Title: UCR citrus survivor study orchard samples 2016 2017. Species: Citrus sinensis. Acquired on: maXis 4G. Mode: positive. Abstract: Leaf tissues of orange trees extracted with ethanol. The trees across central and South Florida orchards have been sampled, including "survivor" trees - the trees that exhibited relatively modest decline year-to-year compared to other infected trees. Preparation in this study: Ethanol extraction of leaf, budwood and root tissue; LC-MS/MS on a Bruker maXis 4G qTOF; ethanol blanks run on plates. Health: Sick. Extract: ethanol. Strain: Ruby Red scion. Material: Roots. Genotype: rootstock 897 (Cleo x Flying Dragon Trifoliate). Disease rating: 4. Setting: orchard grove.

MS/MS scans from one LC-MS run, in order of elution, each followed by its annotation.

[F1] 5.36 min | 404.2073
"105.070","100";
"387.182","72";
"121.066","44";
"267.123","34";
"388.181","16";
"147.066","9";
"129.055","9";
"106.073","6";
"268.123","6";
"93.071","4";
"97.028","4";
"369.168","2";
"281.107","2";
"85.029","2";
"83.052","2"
Ion C22H30NO6+, likely [M+NH4]+ of C22H26O6; structure open. (p = 0.97).
Possible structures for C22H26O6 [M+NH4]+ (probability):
  Cc1ccc(C2OC3COC(c4ccc(C)cc4)OC3C(C(O)CO)O2)cc1 (0.47)
  Cc1cccc(C2OC3COC(c4cccc(C)c4)OC3C(C(O)CO)O2)c1 (0.06)
  Cc1ccccc1C1OC2COC(c3ccccc3C)OC2C(C(O)CO)O1 (0.05)
  Cc1ccc(C2OCC(C3OC(c4ccc(C)cc4)OC3C(O)CO)O2)cc1 (0.04)
  none of these (0.38)
Annotated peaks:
  m/z 105.070 C8H9+
  m/z 121.066 C8H9O+
  m/z 129.055 C6H9O3+
  m/z 147.066 C6H11O4+
  m/z 267.123 C14H19O5+
  m/z 387.182 C22H27O6+

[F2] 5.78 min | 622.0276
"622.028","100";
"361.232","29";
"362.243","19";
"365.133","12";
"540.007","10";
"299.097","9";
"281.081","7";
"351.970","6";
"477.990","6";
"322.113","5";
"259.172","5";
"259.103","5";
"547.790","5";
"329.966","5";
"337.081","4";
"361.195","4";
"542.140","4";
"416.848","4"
No annotation.

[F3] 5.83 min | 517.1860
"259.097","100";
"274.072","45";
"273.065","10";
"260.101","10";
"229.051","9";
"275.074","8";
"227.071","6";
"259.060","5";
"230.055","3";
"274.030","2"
Ion formula C30H29O8+; adduct and structure open. Class: Coumarins and derivatives. (p = 0.98).
Annotated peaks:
  m/z 227.071 C14H11O3+
  m/z 229.051 C13H9O4+
  m/z 259.060 C14H11O5+
  m/z 259.097 C15H15O4+

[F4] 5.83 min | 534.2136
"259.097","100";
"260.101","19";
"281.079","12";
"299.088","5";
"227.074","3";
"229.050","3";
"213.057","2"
Best ion formula, uncertain: C30H32NO8+. (p = 0.68).
Annotated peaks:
  m/z 259.097 C15H15O4+

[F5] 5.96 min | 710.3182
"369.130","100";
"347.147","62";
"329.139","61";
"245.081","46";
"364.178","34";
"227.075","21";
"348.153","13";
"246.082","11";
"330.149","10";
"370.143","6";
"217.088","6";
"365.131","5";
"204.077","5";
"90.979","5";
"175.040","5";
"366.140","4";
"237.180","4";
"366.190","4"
Ion C38H48NO12+, likely [2M+NH4]+ of C19H22O6; structure open. Class: Coumarins and derivatives. Another ion of the same compound would help confirm this. (p = 0.91).
Annotated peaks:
  m/z 175.040 C10H7O3+
  m/z 217.088 C13H13O3+
  m/z 227.075 C7H15O8+
  m/z 245.081 C14H13O4+
  m/z 329.139 C19H21O5+
  m/z 330.149 C22H20NO2+
  m/z 347.147 C26H19O+
  m/z 364.178 C19H26NO6+
  m/z 365.131 C29H17+
  m/z 366.140 C14H24NO10+
  m/z 369.130 C28H17O+

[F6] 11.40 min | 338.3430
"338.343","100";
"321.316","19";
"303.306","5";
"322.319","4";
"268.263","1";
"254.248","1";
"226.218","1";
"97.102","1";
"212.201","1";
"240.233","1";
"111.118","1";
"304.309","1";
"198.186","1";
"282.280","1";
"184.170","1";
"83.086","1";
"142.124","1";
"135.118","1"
Ion formula C22H44NO+; adduct and structure open. Class: Fatty Acyls. (p = 1.00).
Annotated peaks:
  m/z 83.086 C6H11+
  m/z 97.102 C7H13+
  m/z 111.118 C8H15+
  m/z 135.118 C10H15+
  m/z 142.124 C8H16NO+
  m/z 184.170 C11H22NO+
  m/z 198.186 C12H24NO+
  m/z 212.201 C13H26NO+
  m/z 226.218 C14H28NO+
  m/z 240.233 C15H30NO+
  m/z 254.248 C16H32NO+
  m/z 268.263 C17H34NO+
  m/z 282.280 C18H36NO+
  m/z 303.306 C22H39+
  m/z 321.316 C22H41O+
  m/z 338.343 precursor

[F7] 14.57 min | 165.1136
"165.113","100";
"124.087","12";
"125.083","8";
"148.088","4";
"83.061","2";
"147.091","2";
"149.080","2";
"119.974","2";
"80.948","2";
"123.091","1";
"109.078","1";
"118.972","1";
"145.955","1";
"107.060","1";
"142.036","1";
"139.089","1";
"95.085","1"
Ion formula C8H13N4+; adduct and structure open. (p = 1.00).
Annotated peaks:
  m/z 83.061 C4H7N2+
  m/z 107.060 C6H7N2+
  m/z 109.078 C6H9N2+
  m/z 123.091 C7H11N2+
  m/z 124.087 C6H10N3+
  m/z 125.083 C5H9N4+
  m/z 148.088 C8H10N3+
  m/z 165.113 precursor
